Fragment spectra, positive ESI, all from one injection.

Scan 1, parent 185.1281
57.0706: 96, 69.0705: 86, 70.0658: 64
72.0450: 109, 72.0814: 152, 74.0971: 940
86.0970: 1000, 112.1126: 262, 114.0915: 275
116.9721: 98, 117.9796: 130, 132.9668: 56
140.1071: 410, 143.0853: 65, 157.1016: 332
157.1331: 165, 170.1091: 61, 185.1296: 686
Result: Peaks explained: 140.1071 C8H14NO+, 86.0970 C5H12N+, 74.0971 C4H12N+. The ion is C9H17N2O2+. Class: Carboxylic acids and derivatives. Elutes at 4.9 min.
Structure candidates for C9H16N2O2 [M+H]+, most likely first: 3-methyl-6-(2-methylpropyl)piperazine-2,5-dione, CC(C)CC1NC(=O)C(C)NC1=O: 16%; 3-[(2S)-Butan-2-yl]-6-methylpiperazine-2,5-dione, CCC(C)C1NC(=O)C(C)NC1=O: 8%; other: 76%

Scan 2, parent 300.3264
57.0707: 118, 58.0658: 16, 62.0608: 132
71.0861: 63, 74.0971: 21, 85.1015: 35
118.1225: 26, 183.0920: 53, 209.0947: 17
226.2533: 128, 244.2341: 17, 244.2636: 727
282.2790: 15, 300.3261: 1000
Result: Fragment formulas: 244.2636 C15H34NO+, 62.0608 C2H8NO+. Likely formula C19H41NO ([M+H]+, ion C19H42NO+). Elutes at 4.9 min.

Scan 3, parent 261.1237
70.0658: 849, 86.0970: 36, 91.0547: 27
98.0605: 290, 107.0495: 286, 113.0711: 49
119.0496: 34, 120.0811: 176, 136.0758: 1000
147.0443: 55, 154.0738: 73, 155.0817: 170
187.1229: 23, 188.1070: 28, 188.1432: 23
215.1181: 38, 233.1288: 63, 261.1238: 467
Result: Main product ions: 233.1288 C13H17N2O2+, 155.0817 C7H11N2O2+, 136.0758 C8H10NO+, 107.0495 C7H7O+, 98.0605 C5H8NO+, 70.0658 C4H8N+. Neutral formula C14H16N2O3 ([M+H]+); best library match cyclo(tyrosyl-prolyl), SMILES O=C1C(Cc2ccc(O)cc2)N=C(O)C2CCCN12. Compound class: Organic acids and derivatives > Carboxylic acids and derivatives. Elutes at 5.0 min.

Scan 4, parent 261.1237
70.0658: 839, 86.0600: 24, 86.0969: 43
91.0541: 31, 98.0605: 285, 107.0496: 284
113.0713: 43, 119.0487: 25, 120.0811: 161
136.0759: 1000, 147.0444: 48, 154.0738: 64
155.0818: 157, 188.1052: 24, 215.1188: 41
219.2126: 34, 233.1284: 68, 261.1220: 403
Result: Diagnostic: 136.0759 tyrosine immonium, 70.0658 pyrrolinium (proline/pyrrolidine immonium). [M+H]+, C14H16N2O3, O=C1C(Cc2ccc(O)cc2)N=C(O)C2CCCN12, cyclo(tyrosyl-prolyl) [level 2]. Belongs to Carboxylic acids and derivatives. Elutes at 5.1 min.

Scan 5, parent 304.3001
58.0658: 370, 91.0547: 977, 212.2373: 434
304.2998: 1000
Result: Main product ions: 212.2373 C14H30N+, 91.0547 C7H7+, 58.0658 C3H8N+. [M]+ of C21H38N: Benzododecinium, CCCCCCCCCCCC[N+](C)(C)Cc1ccccc1, or an isomer much like it. Class: Benzene and substituted derivatives. Elutes at 5.1 min.
Structure candidates for C21H38N [M]+, most likely first: Benzododecinium, CCCCCCCCCCCC[N+](C)(C)Cc1ccccc1: 97%; other: 3%

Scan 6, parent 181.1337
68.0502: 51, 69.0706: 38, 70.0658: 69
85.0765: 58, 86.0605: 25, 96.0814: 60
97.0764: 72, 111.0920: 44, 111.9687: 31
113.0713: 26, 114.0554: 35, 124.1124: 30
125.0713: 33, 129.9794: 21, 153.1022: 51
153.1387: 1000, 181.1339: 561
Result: Fragments: 153.1387 C9H17N2+, 97.0764 C5H9N2+, 96.0814 C6H10N+, 85.0765 C4H9N2+, 70.0658 C4H8N+, 68.0502 C4H6N+. The ion is C10H17N2O+. Class: Carboxylic acids and derivatives. Elutes at 4.9 min.

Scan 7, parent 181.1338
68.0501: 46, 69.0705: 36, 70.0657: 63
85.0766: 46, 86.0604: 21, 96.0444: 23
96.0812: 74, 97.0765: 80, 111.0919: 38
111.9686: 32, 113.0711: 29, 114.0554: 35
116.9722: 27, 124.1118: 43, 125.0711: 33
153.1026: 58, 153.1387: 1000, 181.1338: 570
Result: Main product ions: 153.1387 C9H17N2+, 153.1026 C8H13N2O+, 97.0765 C5H9N2+, 96.0812 C6H10N+, 70.0657 C4H8N+, 68.0501 C4H6N+. The ion is C10H17N2O+. Class: Carboxylic acids and derivatives. Elutes at 5.0 min.

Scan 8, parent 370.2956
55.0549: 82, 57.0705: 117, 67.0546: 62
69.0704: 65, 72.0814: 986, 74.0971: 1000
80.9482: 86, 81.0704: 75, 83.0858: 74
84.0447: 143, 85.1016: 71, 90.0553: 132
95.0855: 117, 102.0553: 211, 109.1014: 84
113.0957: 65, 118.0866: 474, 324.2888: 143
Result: Main product ions: 118.0866 C5H12NO2+, 102.0553 C4H8NO2+, 74.0971 C4H12N+, 72.0814 C4H10N+. The ion is C21H40NO4+. Class: Carboxylic acids and derivatives. Elutes at 5.0 min.

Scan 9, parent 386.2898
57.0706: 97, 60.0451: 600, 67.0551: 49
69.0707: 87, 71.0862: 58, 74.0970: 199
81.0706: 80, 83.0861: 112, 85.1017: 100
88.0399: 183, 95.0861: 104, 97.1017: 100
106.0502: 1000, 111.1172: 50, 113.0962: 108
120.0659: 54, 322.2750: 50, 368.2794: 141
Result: Likely formula C21H39NO5 ([M+H]+, ion C21H40NO5+). Class: Carboxylic acids and derivatives. Elutes at 4.9 min.

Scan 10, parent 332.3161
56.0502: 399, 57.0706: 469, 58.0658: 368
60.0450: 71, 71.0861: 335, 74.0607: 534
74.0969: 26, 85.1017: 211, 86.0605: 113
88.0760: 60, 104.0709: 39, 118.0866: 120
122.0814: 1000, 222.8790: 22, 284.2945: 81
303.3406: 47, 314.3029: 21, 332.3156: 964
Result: Fragment formulas: 122.0814 C4H12NO3+, 74.0607 C3H8NO+, 57.0706 C4H9+, 56.0502 C3H6N+. The ion is C19H42NO3+. Class: Organonitrogen compounds. Elutes at 4.9 min.
Structure candidates for C19H42NO3 [M]+, most likely first: CCCCCCCCCCCCCCC[N+](O)(CCO)CCO (in silico): 15%; other: 85%

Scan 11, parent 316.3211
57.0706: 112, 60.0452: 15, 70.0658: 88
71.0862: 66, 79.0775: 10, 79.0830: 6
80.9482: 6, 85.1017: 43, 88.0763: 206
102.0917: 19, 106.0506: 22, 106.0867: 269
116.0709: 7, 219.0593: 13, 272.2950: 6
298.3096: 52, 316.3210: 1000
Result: Peaks explained: 85.1017 C6H13+, 71.0862 C5H11+, 57.0706 C4H9+. The ion is C19H42NO2+. Elutes at 5.0 min.

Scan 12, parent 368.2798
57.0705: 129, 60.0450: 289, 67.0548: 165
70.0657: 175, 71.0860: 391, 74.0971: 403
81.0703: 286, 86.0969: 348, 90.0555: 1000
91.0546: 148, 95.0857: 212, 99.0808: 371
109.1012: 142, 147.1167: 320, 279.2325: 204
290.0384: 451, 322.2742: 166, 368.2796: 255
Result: The ion is C21H38NO4+. Class: Carboxylic acids and derivatives. Elutes at 5.0 min.

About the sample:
Organism or sample type: Bacillus subtilis
Treatment: untreated control
Dataset: ChemProp2-Xenobiotic Metabolism
Repository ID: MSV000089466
